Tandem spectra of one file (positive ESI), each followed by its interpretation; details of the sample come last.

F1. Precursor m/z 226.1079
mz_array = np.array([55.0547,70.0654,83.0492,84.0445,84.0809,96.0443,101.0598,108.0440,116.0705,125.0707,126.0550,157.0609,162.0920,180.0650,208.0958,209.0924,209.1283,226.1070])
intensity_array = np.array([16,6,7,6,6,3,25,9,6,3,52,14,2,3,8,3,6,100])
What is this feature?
Ion formula C11H16NO4+; adduct and structure open. Estimated probability 0.92. RT 0.5 min.
Ranked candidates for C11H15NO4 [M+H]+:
- 5-(3-hydroxy-2-methyl-4-oxo-1-pyridinyl)pentanoic acid, Cc1c(O)c(=O)ccn1CCCCC(=O)O (0.27)
- something else (0.73)
Assigned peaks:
- 55.0547 = C4H7+
- 70.0654 = C4H8N+
- 83.0492 = C5H7O+
- 84.0445 = C4H6NO+
- 84.0809 = C5H10N+
- 96.0443 = C5H6NO+
- 101.0598 = C5H9O2+
- 108.0440 = C6H6NO+
- 116.0705 = C5H10NO2+
- 126.0550 = C6H8NO2+
- 162.0920 = C10H12NO+ loss of CH2O2 + H2O
- 180.0650 = C9H10NO3+ loss of C2H6O
- 208.0958 = C11H14NO3+ loss of H2O
- 226.1070 = C11H16NO4+ precursor

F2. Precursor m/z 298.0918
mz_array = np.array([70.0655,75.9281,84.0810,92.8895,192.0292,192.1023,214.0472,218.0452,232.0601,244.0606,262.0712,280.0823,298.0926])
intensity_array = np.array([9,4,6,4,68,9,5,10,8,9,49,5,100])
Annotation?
C13H16NO7+; most likely C13H15NO7 as [M+H]+. No structure assigned. Estimated probability 0.86. RT 0.7 min.
Assigned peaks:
- 70.0655 = C4H8N+
- 84.0810 = C5H10N+
- 192.0292 = C9H6NO4+
- 192.1023 = C11H14NO2+
- 218.0452 = C11H8NO4+ loss of C2H8O3
- 232.0601 = C12H10NO4+ loss of CH6O3
- 244.0606 = C13H10NO4+ loss of 3 H2O
- 262.0712 = C13H12NO5+ loss of 2 H2O
- 280.0823 = C13H14NO6+ loss of H2O
- 298.0926 = C13H16NO7+ precursor

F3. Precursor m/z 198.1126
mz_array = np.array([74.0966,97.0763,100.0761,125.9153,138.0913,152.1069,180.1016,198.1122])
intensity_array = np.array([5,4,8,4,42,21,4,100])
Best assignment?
Ion formula C10H16NO3+; adduct and structure open. Estimated probability 1.00. RT 0.8 min.
Assigned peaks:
- 74.0966 = C4H12N+
- 100.0761 = C5H10NO+ loss of C5H6O2
- 138.0913 = C8H12NO+ loss of C2H4O2
- 152.1069 = C9H14NO+ loss of CH2O2
- 180.1016 = C10H14NO2+ loss of H2O
- 198.1122 = C10H16NO3+ precursor

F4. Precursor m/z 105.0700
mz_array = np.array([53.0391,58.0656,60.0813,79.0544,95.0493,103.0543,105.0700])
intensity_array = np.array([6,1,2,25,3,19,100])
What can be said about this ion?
Ion formula C8H9+; adduct and structure open. Estimated probability 1.00. RT 0.8 min.
Assigned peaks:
- 53.0391 = C4H5+ loss of C4H4
- 79.0544 = C6H7+ loss of C2H2
- 105.0700 = C8H9+ precursor

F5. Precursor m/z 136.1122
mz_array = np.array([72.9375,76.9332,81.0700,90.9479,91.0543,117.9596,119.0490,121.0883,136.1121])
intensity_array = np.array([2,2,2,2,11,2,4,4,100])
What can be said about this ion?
Ion formula C9H14N+; adduct and structure open. Estimated probability 1.00. RT 1.0 min.
Assigned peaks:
- 81.0700 = C6H9+ loss of C3H5N
- 91.0543 = C7H7+ loss of C2H7N
- 121.0883 = C8H11N+•
- 136.1121 = C9H14N+ precursor

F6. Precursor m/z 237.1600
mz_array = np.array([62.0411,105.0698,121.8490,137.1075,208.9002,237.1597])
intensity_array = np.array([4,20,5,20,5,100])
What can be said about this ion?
Ion formula C13H21N2O2+; adduct and structure open. Estimated probability 0.91. RT 1.0 min.
Assigned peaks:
- 105.0698 = C8H9+
- 137.1075 = C8H13N2+
- 237.1597 = C13H21N2O2+ precursor

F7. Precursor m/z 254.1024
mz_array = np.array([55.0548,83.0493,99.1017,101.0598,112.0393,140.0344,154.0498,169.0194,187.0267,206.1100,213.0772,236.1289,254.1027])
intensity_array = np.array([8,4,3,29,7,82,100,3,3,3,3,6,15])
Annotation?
Ion formula C12H16NO5+; adduct and structure open. Class: Pyridines and derivatives. Estimated probability 0.99. RT 1.1 min.
Assigned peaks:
- 55.0548 = C4H7+
- 101.0598 = C5H9O2+
- 112.0393 = C5H6NO2+
- 140.0344 = C6H6NO3+
- 154.0498 = C7H8NO3+
- 254.1027 = C12H16NO5+ precursor

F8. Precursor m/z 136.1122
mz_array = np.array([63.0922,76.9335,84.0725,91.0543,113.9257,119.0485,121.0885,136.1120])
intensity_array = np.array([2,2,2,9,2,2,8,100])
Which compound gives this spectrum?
Ion formula C9H14N+; adduct and structure open. Estimated probability 1.00. RT 1.1 min.
Assigned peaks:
- 91.0543 = C7H7+ loss of C2H7N
- 121.0885 = C8H11N+•
- 136.1120 = C9H14N+ precursor

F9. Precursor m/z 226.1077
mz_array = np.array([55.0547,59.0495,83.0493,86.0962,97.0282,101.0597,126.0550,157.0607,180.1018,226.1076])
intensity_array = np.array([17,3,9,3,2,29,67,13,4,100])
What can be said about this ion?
Tentative composition C11H16NO4+. Estimated probability 0.63. RT 1.2 min.
Ranked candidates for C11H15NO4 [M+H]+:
- 5-(3-hydroxy-2-methyl-4-oxo-1-pyridinyl)pentanoic acid, Cc1c(O)c(=O)ccn1CCCCC(=O)O (0.35)
- something else (0.65)
Assigned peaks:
- 55.0547 = C4H7+
- 59.0495 = C3H7O+
- 83.0493 = C5H7O+
- 101.0597 = C5H9O2+
- 126.0550 = C6H8NO2+
- 180.1018 = C10H14NO2+ loss of CH2O2
- 226.1076 = C11H16NO4+ precursor

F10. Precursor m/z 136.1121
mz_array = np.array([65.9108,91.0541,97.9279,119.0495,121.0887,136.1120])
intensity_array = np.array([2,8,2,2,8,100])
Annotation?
Ion formula C9H14N+; adduct and structure open. Estimated probability 1.00. RT 1.3 min.
Assigned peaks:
- 91.0541 = C7H7+ loss of C2H7N
- 121.0887 = C8H11N+•
- 136.1120 = C9H14N+ precursor

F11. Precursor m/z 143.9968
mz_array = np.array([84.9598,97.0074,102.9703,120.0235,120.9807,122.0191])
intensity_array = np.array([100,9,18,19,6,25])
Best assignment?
No confident match or formula. RT 1.8 min.

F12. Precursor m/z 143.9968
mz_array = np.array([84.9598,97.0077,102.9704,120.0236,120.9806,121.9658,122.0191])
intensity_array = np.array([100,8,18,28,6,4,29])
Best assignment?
Unassigned. RT 1.9 min.

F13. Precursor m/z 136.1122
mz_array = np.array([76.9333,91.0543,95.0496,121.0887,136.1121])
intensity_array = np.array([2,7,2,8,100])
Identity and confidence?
Ion formula C9H14N+; adduct and structure open. Estimated probability 1.00. RT 2.2 min.
Assigned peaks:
- 91.0543 = C7H7+ loss of C2H7N
- 121.0887 = C8H11N+•
- 136.1121 = C9H14N+ precursor

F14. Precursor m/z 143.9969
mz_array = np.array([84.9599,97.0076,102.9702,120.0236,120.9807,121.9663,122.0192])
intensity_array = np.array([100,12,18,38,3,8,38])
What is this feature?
Not annotated. RT 2.4 min.

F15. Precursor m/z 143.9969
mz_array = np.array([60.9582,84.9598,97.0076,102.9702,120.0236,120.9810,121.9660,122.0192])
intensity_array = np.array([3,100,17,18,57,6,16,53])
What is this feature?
No confident match or formula. RT 2.9 min.

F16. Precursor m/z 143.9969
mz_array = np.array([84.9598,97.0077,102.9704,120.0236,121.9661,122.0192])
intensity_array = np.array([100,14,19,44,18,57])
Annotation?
Not annotated. RT 3.1 min.

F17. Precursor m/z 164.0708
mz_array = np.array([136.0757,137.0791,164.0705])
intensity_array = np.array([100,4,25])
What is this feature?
Ion formula C9H10NO2+; adduct and structure open. Estimated probability 0.99. RT 3.1 min.
Assigned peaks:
- 136.0757 = C8H10NO+ loss of CO
- 164.0705 = C9H10NO2+ precursor

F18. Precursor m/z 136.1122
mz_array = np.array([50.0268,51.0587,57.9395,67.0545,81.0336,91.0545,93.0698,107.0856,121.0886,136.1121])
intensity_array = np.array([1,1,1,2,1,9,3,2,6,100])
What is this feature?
Ion formula C9H14N+; adduct and structure open. Estimated probability 1.00. RT 3.2 min.
Assigned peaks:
- 67.0545 = C5H7+ loss of C4H7N
- 91.0545 = C7H7+ loss of C2H7N
- 93.0698 = C7H9+ loss of C2H5N
- 107.0856 = C8H11+ loss of CH3N
- 121.0886 = C8H11N+•
- 136.1121 = C9H14N+ precursor

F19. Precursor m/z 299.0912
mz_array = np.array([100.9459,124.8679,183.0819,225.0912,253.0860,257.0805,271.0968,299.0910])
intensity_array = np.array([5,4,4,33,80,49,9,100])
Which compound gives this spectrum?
Ion formula C17H15O5+; adduct and structure open. Estimated probability 1.00. RT 3.2 min.
Assigned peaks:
- 225.0912 = C15H13O2+ loss of C2H2O3
- 253.0860 = C16H13O3+ loss of CH2O2
- 257.0805 = C15H13O4+ loss of C2H2O
- 271.0968 = C16H15O4+ loss of CO
- 299.0910 = C17H15O5+ precursor

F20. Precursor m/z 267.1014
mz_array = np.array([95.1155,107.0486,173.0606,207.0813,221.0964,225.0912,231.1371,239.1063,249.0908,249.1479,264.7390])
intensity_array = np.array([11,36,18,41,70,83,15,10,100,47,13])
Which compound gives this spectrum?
No annotation. RT 3.4 min.

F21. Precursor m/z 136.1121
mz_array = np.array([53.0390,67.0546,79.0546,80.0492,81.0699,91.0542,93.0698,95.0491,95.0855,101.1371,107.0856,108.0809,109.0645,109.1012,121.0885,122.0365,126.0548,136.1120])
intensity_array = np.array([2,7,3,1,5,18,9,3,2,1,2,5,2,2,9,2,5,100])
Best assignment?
Ion formula C9H14N+; adduct and structure open. Estimated probability 1.00. RT 3.4 min.
Assigned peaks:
- 53.0390 = C4H5+ loss of C5H9N
- 67.0546 = C5H7+ loss of C4H7N
- 79.0546 = C6H7+ loss of C3H7N
- 80.0492 = C5H6N+ loss of C4H8
- 81.0699 = C6H9+ loss of C3H5N
- 91.0542 = C7H7+ loss of C2H7N
- 93.0698 = C7H9+ loss of C2H5N
- 95.0855 = C7H11+ loss of C2H3N
- 107.0856 = C8H11+ loss of CH3N
- 108.0809 = C7H10N+ loss of C2H4
- 109.1012 = C8H13+ loss of HCN
- 121.0885 = C8H11N+•
- 136.1120 = C9H14N+ precursor

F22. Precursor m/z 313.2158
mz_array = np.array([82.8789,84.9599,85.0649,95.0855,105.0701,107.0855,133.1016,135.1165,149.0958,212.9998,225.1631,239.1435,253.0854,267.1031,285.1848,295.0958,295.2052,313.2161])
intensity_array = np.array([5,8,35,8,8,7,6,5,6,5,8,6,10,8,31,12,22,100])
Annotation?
Ion formula C21H29O2+; adduct and structure open. Class: Steroids and steroid derivatives. Estimated probability 1.00. RT 3.5 min.
Assigned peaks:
- 85.0649 = C5H9O+
- 95.0855 = C7H11+
- 105.0701 = C8H9+
- 107.0855 = C8H11+
- 133.1016 = C10H13+
- 135.1165 = C10H15+
- 149.0958 = C10H13O+
- 225.1631 = C17H21+ loss of C4H8O2
- 239.1435 = C17H19O+ loss of C4H10O
- 285.1848 = C19H25O2+ loss of C2H4
- 295.2052 = C21H27O+ loss of H2O
- 313.2161 = C21H29O2+ precursor

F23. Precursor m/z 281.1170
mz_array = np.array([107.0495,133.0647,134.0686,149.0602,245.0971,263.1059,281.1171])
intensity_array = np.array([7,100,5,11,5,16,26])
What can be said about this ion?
Ion formula C18H17O3+; adduct and structure open. Class: Furanoid lignans. Estimated probability 0.98. RT 3.6 min.
Ranked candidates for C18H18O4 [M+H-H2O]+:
- Enterolactone, O=C1OCC(Cc2cccc(O)c2)C1Cc1cccc(O)c1 (0.30)
- something else (0.70)
Assigned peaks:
- 107.0495 = C7H7O+
- 133.0647 = C9H9O+
- 149.0602 = C9H9O2+
- 245.0971 = C18H13O+ loss of 2 H2O
- 263.1059 = C18H15O2+ loss of H2O
- 281.1171 = C18H17O3+ precursor

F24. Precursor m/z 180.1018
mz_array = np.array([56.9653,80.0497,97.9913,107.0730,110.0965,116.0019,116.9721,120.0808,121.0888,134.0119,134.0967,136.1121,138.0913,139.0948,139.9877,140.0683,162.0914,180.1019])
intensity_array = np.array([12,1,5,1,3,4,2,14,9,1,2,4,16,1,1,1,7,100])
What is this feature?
Ion formula C10H14NO2+; adduct and structure open. Estimated probability 0.99. RT 3.7 min.
Assigned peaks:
- 80.0497 = C5H6N+
- 110.0965 = C7H12N+ loss of C3H2O2
- 120.0808 = C8H10N+ loss of C2H4O2
- 121.0888 = C8H11N+•
- 134.0967 = C9H12N+ loss of CH2O2
- 136.1121 = C9H14N+ loss of CO2
- 138.0913 = C8H12NO+ loss of C2H2O
- 162.0914 = C10H12NO+ loss of H2O
- 180.1019 = C10H14NO2+ precursor

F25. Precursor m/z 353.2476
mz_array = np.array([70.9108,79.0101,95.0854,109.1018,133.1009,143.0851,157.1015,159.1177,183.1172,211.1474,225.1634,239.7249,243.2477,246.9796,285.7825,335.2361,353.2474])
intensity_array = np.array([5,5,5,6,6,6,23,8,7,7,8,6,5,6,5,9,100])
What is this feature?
Ion formula C24H33O2+; adduct and structure open. Estimated probability 0.97. RT 3.7 min.
Assigned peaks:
- 95.0854 = C7H11+
- 109.1018 = C8H13+
- 133.1009 = C10H13+
- 143.0851 = C11H11+
- 157.1015 = C12H13+
- 159.1177 = C12H15+
- 183.1172 = C14H15+
- 211.1474 = C16H19+
- 225.1634 = C17H21+
- 335.2361 = C24H31O+ loss of H2O
- 353.2474 = C24H33O2+ precursor

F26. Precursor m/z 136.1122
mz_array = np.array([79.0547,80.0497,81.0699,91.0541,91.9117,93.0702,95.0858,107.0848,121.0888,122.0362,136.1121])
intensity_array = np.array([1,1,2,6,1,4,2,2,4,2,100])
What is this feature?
Ion formula C9H14N+; adduct and structure open. Estimated probability 1.00. RT 3.7 min.
Assigned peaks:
- 79.0547 = C6H7+ loss of C3H7N
- 80.0497 = C5H6N+ loss of C4H8
- 81.0699 = C6H9+ loss of C3H5N
- 91.0541 = C7H7+ loss of C2H7N
- 93.0702 = C7H9+ loss of C2H5N
- 95.0858 = C7H11+ loss of C2H3N
- 107.0848 = C8H11+ loss of CH3N
- 121.0888 = C8H11N+•
- 136.1121 = C9H14N+ precursor

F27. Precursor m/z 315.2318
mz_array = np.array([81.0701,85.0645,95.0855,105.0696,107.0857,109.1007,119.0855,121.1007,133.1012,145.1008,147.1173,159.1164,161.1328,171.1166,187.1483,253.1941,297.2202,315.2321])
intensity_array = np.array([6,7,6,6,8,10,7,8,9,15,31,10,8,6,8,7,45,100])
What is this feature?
Ion formula C21H31O2+; adduct and structure open. Class: Steroids and steroid derivatives. Estimated probability 1.00. RT 4.0 min.
Assigned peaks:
- 81.0701 = C6H9+
- 85.0645 = C5H9O+
- 95.0855 = C7H11+
- 105.0696 = C8H9+
- 107.0857 = C8H11+
- 109.1007 = C8H13+
- 119.0855 = C9H11+
- 121.1007 = C9H13+
- 133.1012 = C10H13+
- 145.1008 = C11H13+
- 147.1173 = C11H15+
- 159.1164 = C12H15+
- 161.1328 = C12H17+
- 171.1166 = C13H15+
- 187.1483 = C14H19+
- 253.1941 = C19H25+ loss of C2H6O2
- 297.2202 = C21H29O+ loss of H2O
- 315.2321 = C21H31O2+ precursor

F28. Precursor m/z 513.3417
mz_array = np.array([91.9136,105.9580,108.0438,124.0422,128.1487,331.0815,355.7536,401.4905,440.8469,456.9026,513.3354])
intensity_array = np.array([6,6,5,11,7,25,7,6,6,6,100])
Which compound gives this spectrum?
Unassigned. RT 4.1 min.

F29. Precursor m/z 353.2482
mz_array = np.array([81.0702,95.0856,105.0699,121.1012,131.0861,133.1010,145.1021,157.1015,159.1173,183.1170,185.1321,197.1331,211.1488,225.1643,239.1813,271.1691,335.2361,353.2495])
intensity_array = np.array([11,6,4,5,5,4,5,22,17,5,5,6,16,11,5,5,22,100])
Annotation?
Ion formula C24H33O2+; adduct and structure open. Class: Steroids and steroid derivatives. Estimated probability 0.99. RT 4.2 min.
Assigned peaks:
- 81.0702 = C6H9+
- 95.0856 = C7H11+
- 105.0699 = C8H9+
- 121.1012 = C9H13+
- 131.0861 = C10H11+
- 133.1010 = C10H13+
- 145.1021 = C11H13+
- 157.1015 = C12H13+
- 159.1173 = C12H15+
- 183.1170 = C14H15+
- 185.1321 = C14H17+
- 197.1331 = C15H17+
- 211.1488 = C16H19+
- 225.1643 = C17H21+
- 271.1691 = C18H23O2+ loss of C6H10
- 335.2361 = C24H31O+ loss of H2O
- 353.2495 = C24H33O2+ precursor

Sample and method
Species: Rattus
Mass spectrometer: Q Exactive
Preparation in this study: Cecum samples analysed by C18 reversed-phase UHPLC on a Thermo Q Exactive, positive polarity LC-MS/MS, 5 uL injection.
Material: cecum
Method: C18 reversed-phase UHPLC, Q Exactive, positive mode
Project: SEED - Rat Cecum
